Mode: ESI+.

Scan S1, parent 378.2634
strong (>30%): 131.085 [C10H11+] 79.054 [C6H7+] 91.054 [C7H7+] 93.070 [C7H9+] 67.055 [C5H7+] 145.101 [C11H13+] 129.070 [C10H9+] 117.070 [C9H9+] 119.085 [C9H11+] 105.070 [C8H9+] 81.070 [C6H9+] 147.080 [C10H11O+] 95.085 [C7H11+] 143.085 [C11H11+]
The ion is C22H36NO4+. Confidence 1.00. Retention time: 252 s.

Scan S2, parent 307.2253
strong (>30%): 165.127 [C11H17O+] 307.227 [C19H31O3+ (precursor)]
medium (5-30%): 289.216 [C19H29O2+ (H2O lost)] 109.065 [C7H9O+] 71.086 [C5H11+] 95.085 [C7H11+] 166.131
weak (<5%): 81.070 [C6H9+] 99.080 [C6H11O+]
The ion is C19H31O3+. Confidence 1.00. Retention time: 253 s.

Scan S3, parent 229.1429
strong (>30%): 99.008 [C4H3O3+] 57.070 [C4H9+] 117.018 [C4H5O4+]
medium (5-30%): 148.087
weak (<5%): 212.091 71.086 [C5H11+] 58.066
Ion C12H21O4+, likely [M+H]+ of C12H20O4; structure open. Likely class: Fatty Acyls. Confidence 0.98. Retention time: 254 s.
Chance of each structure for C12H20O4 [M+H]+: bis(2-methylpropyl) (E)-but-2-enedioate, CC(C)COC(=O)C=CC(=O)OCC(C)C (30%); Dibutyl maleate, CCCCOC(=O)C=CC(=O)OCCCC (29%); bis(2-methylpropyl) 2-methylidenepropanedioate, C=C(C(=O)OCC(C)C)C(=O)OCC(C)C (5%); something else (36%)

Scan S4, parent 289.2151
strong (>30%): 289.215 [C19H29O2+ (precursor)] 261.221 [C18H29O+ (CO lost)]
medium (5-30%): 177.127 [C12H17O+] 119.085 [C9H11+] 107.085 [C8H11+] 105.070 [C8H9+] 93.070 [C7H9+] 121.065 [C8H9O+] 161.132 [C12H17+] 163.112 [C11H15O+] 81.070 [C6H9+] 135.080 [C9H11O+] 95.085 [C7H11+] 133.101 [C10H13+]
The ion is C19H29O2+. Confidence 1.00. Retention time: 255 s.

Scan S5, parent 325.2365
strong (>30%): 307.226 [C19H31O3+ (H2O lost)] 165.127 [C11H17O+] 289.215 [C19H29O2+ (2 H2O lost)]
medium (5-30%): 71.086 99.080 [C6H11O+] 261.221 [C18H29O+ (CH2O2 + H2O lost)] 181.159 [C12H21O+] 81.070 [C6H9+] 109.065 [C7H9O+] 95.085 [C7H11+] 308.229 69.070 251.164 [C15H23O3+ (C4H10O lost)] 107.085 [C8H11+]
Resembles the [M+H]+ spectrum of FA 18:2;O (m/z 297.2424); the precursor differs by +CO. 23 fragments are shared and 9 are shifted. Formula C19H32O4, [M+H]+. The formula is firmer than the structure. Retention time: 255 s.

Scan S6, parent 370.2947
strong (>30%): 307.226 [C19H31O3+ (C2H9NO lost)] 289.215 [C19H29O2+ (C2H11NO2 lost)]
medium (5-30%): 165.127 [C11H17O+] 99.080 [C6H11O+] 261.221 [C18H29O+] 71.086 [C5H11+] 308.229 181.158 [C12H21O+] 89.060 279.231 [C18H31O2+ (C3H9NO2 lost)] 109.065 [C7H9O+]
weak (<5%): 81.070 [C6H9+] 95.085 [C7H11+] 251.163
Ion C21H40NO4+, likely [M+NH4]+ of C21H36O4; structure open. Confidence 0.95. Retention time: 256 s.

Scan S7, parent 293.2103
strong (>30%): 293.210 [C18H29O3+ (precursor)] 81.070 [C6H9+] 177.128 [C12H17O+] 67.055 [C5H7+] 219.175 [C15H23O+ (C3H6O2 lost)] 275.200 [C18H27O2+ (H2O lost)] 71.086 [C5H11+] 95.086 [C7H11+] 93.070 [C7H9+] 119.086 [C9H11+] 109.101 [C8H13+] 91.054 [C7H7+] 95.049 [C6H7O+]
medium (5-30%): 79.055 [C6H7+]
The ion is C18H29O3+. Confidence 1.00. Retention time: 257 s.

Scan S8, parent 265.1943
strong (>30%): 265.195 [C20H25+ (precursor)] 223.148 [C17H19+ (C3H6 lost)]
medium (5-30%): 183.117 [C14H15+ (C6H10 lost)] 171.117 [C13H15+ (C7H10 lost)] 181.101 [C14H13+ (C6H12 lost)] 107.086 [C8H11+] 93.070 [C7H9+] 81.070 [C6H9+] 87.044 209.132 [C16H17+ (C4H8 lost)] 167.085 [C13H11+ (C7H14 lost)] 95.086 [C7H11+] 197.132 [C15H17+ (C5H8 lost)] 169.102 [C13H13+ (C7H12 lost)]
The ion is C20H25+. Confidence 0.99. Retention time: 258 s.

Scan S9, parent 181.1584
strong (>30%): 121.101 [C9H13+ (C3H8O lost)] 181.159 [C12H21O+ (precursor)] 116.972 111.968 81.070 [C6H9+] 83.049 [C5H7O+ (C7H14 lost)] 93.070 [C7H9+ (C5H12O lost)] 135.117 [C10H15+ (C2H6O lost)] 79.054 [C6H7+] 163.112
medium (5-30%): 112.967 140.068 67.055 [C5H7+] 145.101
The ion is C12H21O+. Confidence 0.99. Retention time: 258 s.
Chance of each structure for C12H20O [M+H]+: 2,4-Dodecadienal, CCCCCCCC=CC=CC=O (9%); 6-methylundeca-5,9-dien-2-one, CC=CCCC(C)=CCCC(C)=O (6%); CC1CCCC2(C)CCCC3OC132 (5%); something else (80%)

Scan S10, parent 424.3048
strong (>30%): 322.237 [C19H32NO3+] 226.180 [C13H24NO2+] 308.221 [C18H30NO3+] 208.170 [C13H22NO+] 290.211 [C18H28NO2+]
medium (5-30%): 261.185 [C17H25O2+] 340.248 [C19H34NO4+ (C5H8O lost)] 210.186 [C13H24NO+] 406.296 [C24H40NO4+ (H2O lost)] 323.240 273.184 81.070 [C6H9+] 291.215 233.190 [C16H25O+]
The ion is C24H42NO5+. Confidence 0.99. Retention time: 260 s.

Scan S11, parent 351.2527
strong (>30%): 137.060 [C8H9O2+] 333.242 [C21H33O3+ (H2O lost)]
medium (5-30%): 111.044 [C6H7O2+] 81.070 [C6H9+] 95.085 [C7H11+] 351.253 [C21H35O4+ (precursor)] 109.101 [C8H13+] 305.247 [C20H33O2+ (CH2O2 lost)] 287.236 [C20H31O+ (CH2O2 + H2O lost)] 121.101 [C9H13+] 135.117 [C10H15+] 125.060 [C7H9O2+] 147.117 [C11H15+] 161.096 [C11H13O+]
The ion is C21H35O4+. Confidence 1.00. Retention time: 262 s.

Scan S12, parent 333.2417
strong (>30%): 137.060 [C8H9O2+]
medium (5-30%): 81.070 [C6H9+] 111.044 [C6H7O2+] 95.085 [C7H11+] 333.242 [C21H33O3+ (precursor)] 109.101 [C8H13+] 109.065 [C7H9O+] 121.101 [C9H13+] 69.070 [C5H9+] 147.117 [C11H15+] 125.060 [C7H9O2+] 161.096 [C11H13O+]
weak (<5%): 175.112 [C12H15O+] 135.117 [C10H15+]
The ion is C21H33O3+. Confidence 1.00. May be an in-source fragment of S11. Retention time: 262 s.

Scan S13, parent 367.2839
strong (>30%): 349.274 [C22H37O3+ (H2O lost)] 331.263 [C22H35O2+ (2 H2O lost)] 179.143 [C12H19O+]
medium (5-30%): 303.267 [C21H35O+ (CH2O2 + H2O lost)] 293.210 [C18H29O3+ (C4H10O lost)] 99.080 [C6H11O+] 71.086 350.277 251.200 [C16H27O2+] 123.080 95.085 [C7H11+] 81.070 [C6H9+] 133.101 [C10H13+] 69.070
Level 3: related to FA 18:2;O, with +C4H6O (+70.0419 Da). 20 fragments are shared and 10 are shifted. Likely C22H38O4, observed as [M+H]+. Treat the relationship as a lead only. Retention time: 263 s.

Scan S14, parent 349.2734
strong (>30%): 349.275 [C22H37O3+ (precursor)] 179.143 [C12H19O+]
medium (5-30%): 123.080 [C8H11O+] 293.211 [C18H29O3+ (C4H8 lost)] 136.052 [C8H8O2+•] 331.263 [C22H35O2+ (H2O lost)] 163.148 [C12H19+] 149.133 [C11H17+] 95.085 [C7H11+] 121.101 [C9H13+] 81.070 [C6H9+] 191.179 [C14H23+] 331.301 107.086 [C8H11+]
The ion is C22H37O3+. Confidence 0.99. Co-elutes with S13, which gives this ion as a fragment: possibly formed in the source. Retention time: 264 s.

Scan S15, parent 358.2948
strong (>30%): 95.085 [C7H11+] 81.070 [C6H9+] 159.102 [C8H15O3+] 67.054 [C5H7+] 93.070 [C7H9+] 83.086 [C6H11+] 305.248 [C20H33O2+ (2 H2O + NH3 lost)] 69.070 [C5H9+]
medium (5-30%): 121.101 [C9H13+] 107.085 [C8H11+] 105.070 [C8H9+] 109.101 [C8H13+] 79.054 [C6H7+] 133.101 [C10H13+]
Ion C20H40NO4+, likely [M+NH4]+ of C20H36O4; structure open. Confidence 0.83. Retention time: 264 s.

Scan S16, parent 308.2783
strong (>30%): 89.060 71.086 [C5H11+] 151.097 [C6H15O4+] 57.070 [C4H9+]
medium (5-30%): 87.044 [C4H7O2+] 85.101 [C6H13+] 81.070 [C6H9+] 141.127 [C9H17O+] 119.086 [C9H11+] 193.159 291.253 [C16H35O4+ (NH3 lost)] 133.086 95.085 [C7H11+] 93.070 [C7H9+]
Ion C16H38NO4+, likely [M+NH4]+ of C16H34O4; structure open. Likely class: Organooxygen compounds. Confidence 0.92. Retention time: 265 s.
Chance of each structure for C16H34O4 [M+NH4]+: 2-[2-(2-decoxyethoxy)ethoxy]ethanol, CCCCCCCCCCOCCOCCOCCO (32%); 2-[2-[2-(7-methylnonoxy)ethoxy]ethoxy]ethanol, CCC(C)CCCCCCOCCOCCOCCO (6%); 2-[2-[2-(8-methylnonoxy)ethoxy]ethoxy]ethanol, CC(C)CCCCCCCOCCOCCOCCO (5%); 2-[2-[2-(3-methylnonoxy)ethoxy]ethoxy]ethanol, CCCCCCC(C)CCOCCOCCOCCO (4%); 2-[2-[2-(2-methylnonoxy)ethoxy]ethoxy]ethanol, CCCCCCCC(C)COCCOCCOCCO (3%); something else (50%)

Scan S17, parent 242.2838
strong (>30%): 242.284 [C16H36N+ (precursor)] 57.070 [C4H9+]
medium (5-30%): 71.086 [C5H11+] 85.101 [C6H13+]
weak (<5%): 207.114
The ion is C16H36N+. Likely class: Organonitrogen compounds. Confidence 1.00. Retention time: 266 s.

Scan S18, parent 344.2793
strong (>30%): 89.060 133.086 113.060 [C6H9O2+] 145.086 [C7H13O3+] 67.054 [C5H7+]
medium (5-30%): 327.200 131.070 [C6H11O3+] 177.112 85.065 [C5H9O+] 81.070 [C6H9+] 303.231 95.049 [C6H7O+] 95.086 [C7H11+] 104.070
Ion C19H38NO4+, likely [M+NH4]+ of C19H34O4; structure open. Likely class: Fatty Acyls. Confidence 0.90. Retention time: 266 s.

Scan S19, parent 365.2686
strong (>30%): 365.268 [C22H37O4+ (precursor)]
medium (5-30%): 347.258 [C22H35O3+ (H2O lost)]
weak (<5%): 57.070 [C4H9+] 85.065 [C5H9O+] 263.200 [C17H27O2+] 348.261 135.117 [C10H15+] 346.282 69.070 [C5H9+] 95.085 [C7H11+] 81.070 [C6H9+] 137.059 [C8H9O2+] 107.085 [C8H11+] 109.065 [C7H9O+]
The ion is C22H37O4+. Confidence 0.99. Retention time: 267 s.

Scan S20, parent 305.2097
strong (>30%): 137.060 [C8H9O2+]
medium (5-30%): 81.070 [C6H9+] 111.044 [C6H7O2+] 95.085 [C7H11+] 91.054 [C7H7+] 305.210 [C19H29O3+ (precursor)] 93.070 [C7H9+] 109.065 [C7H9O+] 109.101 [C8H13+] 259.205 [C18H27O+ (CH2O2 lost)] 121.101 [C9H13+] 161.096 [C11H13O+] 175.112 [C12H15O+] 107.085 [C8H11+]
The ion is C19H29O3+. Confidence 0.98. Retention time: 267 s.

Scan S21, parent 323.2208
strong (>30%): 137.060 [C8H9O2+] 305.210 [C19H29O3+ (H2O lost)]
medium (5-30%): 111.044 [C6H7O2+] 323.221 [C19H31O4+ (precursor)] 81.070 [C6H9+] 277.215 95.085 [C7H11+] 259.205 [C18H27O+ (CH2O2 + H2O lost)] 147.117 [C11H15+] 161.096 [C11H13O+] 125.060 [C7H9O2+] 161.132 [C12H17+]
weak (<5%): 109.101 [C8H13+] 175.112 [C12H15O+]
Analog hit: 5-(1,2,4a,5-tetramethyl-7-oxo-3,4,8,8a-tetrahydro-2H-naphthalen-1-yl)-3-methylpentanoic acid | CC1=CC(=O)CC2C1(C)CCC(C)C2(C)CCC(C)CC(=O)O | [M+H]+ | delta +1.9793 | +O -CH2. (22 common, 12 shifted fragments) So [M+H]+ of C19H30O4. Treat the relationship as a lead only. Retention time: 268 s.

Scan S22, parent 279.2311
strong (>30%): 121.101 [C9H13+] 81.070 [C6H9+] 67.055 [C5H7+] 107.085 [C8H11+] 95.085 [C7H11+] 93.070 [C7H9+] 149.096 [C10H13O+] 135.117 [C10H15+] 163.112 [C11H15O+] 131.085 [C10H11+] 279.231 [C18H31O2+ (precursor)] 79.054 [C6H7+]
medium (5-30%): 109.101 [C8H13+] 145.101 [C11H13+]
The ion is C18H31O2+. Likely class: Fatty Acyls. Confidence 1.00. Retention time: 269 s.

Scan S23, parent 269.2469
strong (>30%): 57.070 [C4H9+] 69.070 [C5H9+] 83.086 [C6H11+] 71.086 [C5H11+] 97.101 [C7H13+] 95.085 [C7H11+] 81.070 [C6H9+] 135.117 [C10H15+] 121.101 [C9H13+] 149.132 233.226 [C17H29+ (2 H2O lost)] 107.085 [C8H11+] 85.101 [C6H13+] 163.148
The ion is C17H33O2+. Likely class: Fatty Acyls. Confidence 1.00. Retention time: 270 s.
Chance of each structure for C17H34O3 [M+H-H2O]+: methyl 7-hydroxyhexadecanoate, CCCCCCCCCC(O)CCCCCC(=O)OC (7%); methyl 10-hydroxyhexadecanoate, CCCCCCC(O)CCCCCCCCC(=O)OC (7%); methyl 8-hydroxyhexadecanoate, CCCCCCCCC(O)CCCCCCC(=O)OC (6%); methyl 6-hydroxyhexadecanoate, CCCCCCCCCCC(O)CCCCC(=O)OC (5%); methyl 9-hydroxyhexadecanoate, CCCCCCCC(O)CCCCCCCC(=O)OC (3%); something else (72%)

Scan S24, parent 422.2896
strong (>30%): 320.221 [C19H30NO3+] 224.164 [C13H22NO2+] 206.154 [C13H20NO+]
medium (5-30%): 338.232 [C19H32NO4+ (C5H8O lost)] 365.206 341.268 [C20H37O4+ (C4H3NO lost)] 146.982 164.107 [C10H14NO+] 321.226 207.158 321.143
weak (<5%): 422.293 [C24H40NO5+ (precursor)]
Tentative composition C24H40NO5+. Confidence 0.86. Retention time: 271 s.

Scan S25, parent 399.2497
strong (>30%): 199.073 [C6H16O5P+] 57.070 [C4H9+ (piece *CCCC)] 101.096 [C6H13O+ (piece *CCOCCCC)] 299.161 [C12H28O6P+ (piece *OP(=O)(OCCOCCCC)OCCOCCCC)] 83.086 [C6H11+]
medium (5-30%): 55.055 [C4H7+] 73.029 [C3H5O2+] 89.060 [C4H9O2+] 341.178 98.984 [H4O4P+] 143.010 [C2H8O5P+] 133.086 [C6H13O3+] 359.189 399.250 [C18H40O7P+ (precursor)]
Best structure, with high confidence: Tri(butoxyethyl)phosphate, CCCCOCCOP(=O)(OCCOCCCC)OCCOCCCC (C18H39O7P, [M+H]+). Likely class: Organic phosphoric acids and derivatives. Confidence 0.94. Retention time: 272 s.
Chance of each structure for C18H39O7P [M+H]+: Tri(butoxyethyl)phosphate, CCCCOCCOP(=O)(OCCOCCCC)OCCOCCCC (94%); something else (6%)

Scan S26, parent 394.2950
strong (>30%): 394.295 [C23H40NO4+ (precursor)] 292.226 [C18H30NO2+] 376.285 [C23H38NO3+ (H2O lost)] 310.237 [C18H32NO3+ (C5H8O lost)] 57.070 [C4H9+] 85.065 [C5H9O+] 129.091 [C7H13O2+]
medium (5-30%): 274.216 [C18H28NO+] 377.289 108.081 [C7H10N+] 293.230 311.240 122.096 [C8H12N+] 126.091 [C7H12NO+]
The ion is C23H40NO4+. Confidence 0.98. Retention time: 273 s.

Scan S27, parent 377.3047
strong (>30%): 359.294 [C24H39O2+ (H2O lost)] 331.299 [C23H39O+ (CH2O2 lost)]
medium (5-30%): 360.298 191.143 [C13H19O+] 119.085 [C9H11+] 175.148 [C13H19+] 95.085 [C7H11+] 161.132 [C12H17+] 133.101 [C10H13+] 81.070 [C6H9+]
weak (<5%): 107.085 [C8H11+] 165.127 [C11H17O+] 179.143 [C12H19O+] 332.302
Ion C24H41O3+, likely [M+H]+ of C24H40O3; structure open. Confidence 0.71. Retention time: 274 s.
Chance of each structure for C24H40O3 [M+H]+: CCCCCc1oc(C=CCCCCCCCCCCC(=O)O)c(C)c1C (in silico) (12%); something else (88%)

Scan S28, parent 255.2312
strong (>30%): 83.086 [C6H11+] 57.070 [C4H9+] 69.070 [C5H9+] 219.211 [C16H27+ (2 H2O lost)] 97.101 [C7H13+] 71.086 [C5H11+] 135.117 [C10H15+] 81.070 [C6H9+] 95.085 [C7H11+] 149.133 121.101 [C9H13+] 109.101 [C8H13+] 89.060 85.101 [C6H13+]
The ion is C16H31O2+. Likely class: Fatty Acyls. Confidence 1.00. Retention time: 275 s.

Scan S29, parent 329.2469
strong (>30%): 329.247 [C22H33O2+ (precursor)] 131.085 [C10H11+] 81.070 [C6H9+] 159.117 [C12H15+] 67.055 [C5H7+] 91.054 [C7H7+] 117.070 [C9H9+] 145.101 [C11H13+] 133.101 [C10H13+]
medium (5-30%): 173.132 [C13H17+] 119.085 [C9H11+] 105.070 [C8H9+] 93.070 [C7H9+] 95.085 [C7H11+]
The ion is C22H33O2+. Confidence 1.00. Retention time: 276 s.

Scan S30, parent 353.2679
strong (>30%): 165.127 [C11H17O+] 335.257 [C21H35O3+ (H2O lost)] 317.247 [C21H33O2+ (2 H2O lost)] 71.086 [C5H11+]
medium (5-30%): 99.080 [C6H11O+] 289.252 [C20H33O+ (CH2O2 + H2O lost)] 81.070 [C6H9+] 209.190 95.085 [C7H11+] 109.065 69.070 [C5H9+] 119.085 [C9H11+] 133.101 [C10H13+] 109.101 [C8H13+]
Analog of FA 18:2;O; mass difference +56.0262, +C3H4O. (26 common, 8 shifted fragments) That gives C21H36O4 ([M+H]+). Treat the relationship as a lead only. Retention time: 277 s.

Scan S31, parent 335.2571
strong (>30%): 165.127 [C11H17O+] 335.257 [C21H35O3+ (precursor)] 317.247 [C21H33O2+ (H2O lost)]
medium (5-30%): 109.065 [C7H9O+] 71.086 [C5H11+] 289.252 [C20H33O+ (CH2O2 lost)] 81.070 [C6H9+] 119.085 [C9H11+] 69.070 [C5H9+] 95.086 [C7H11+] 99.080 [C6H11O+] 107.085 [C8H11+] 133.101 [C10H13+] 93.070 [C7H9+]
The ion is C21H35O3+. Confidence 0.99. May be an in-source fragment of S30. Retention time: 277 s.

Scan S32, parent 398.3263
strong (>30%): 335.258 [C21H35O3+ (C2H9NO lost)] 317.247 [C21H33O2+ (C2H11NO2 lost)] 165.127 [C11H17O+]
medium (5-30%): 71.086 [C5H11+] 289.252 [C20H33O+] 99.080 [C6H11O+] 209.190 [C14H25O+] 336.261 318.250 95.085 [C7H11+] 81.070 [C6H9+] 119.086 [C9H11+] 109.065 [C7H9O+] 69.070 [C5H9+]
Ion C23H44NO4+, likely [M+NH4]+ of C23H40O4; structure open. Confidence 0.98. Retention time: 277 s.

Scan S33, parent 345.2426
strong (>30%): 89.060 133.086 117.070 [C9H9+] 131.085 [C10H11+] 57.034 [C3H5O+] 91.054 [C7H7+]
medium (5-30%): 95.086 [C7H11+] 81.070 [C6H9+] 85.065 [C5H9O+] 119.086 [C9H11+] 143.086 [C11H11+] 157.101 [C12H13+] 129.070 [C10H9+] 105.070 [C8H9+]
The ion is C22H33O3+. Confidence 1.00. Retention time: 279 s.

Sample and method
Source given for the study: environmental samples
Mass spectrometer: Q Exactive
Preparation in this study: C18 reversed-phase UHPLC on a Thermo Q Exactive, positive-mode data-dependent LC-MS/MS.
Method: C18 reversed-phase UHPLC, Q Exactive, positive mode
Dataset: EMP 500 Metabolomics
Keywords: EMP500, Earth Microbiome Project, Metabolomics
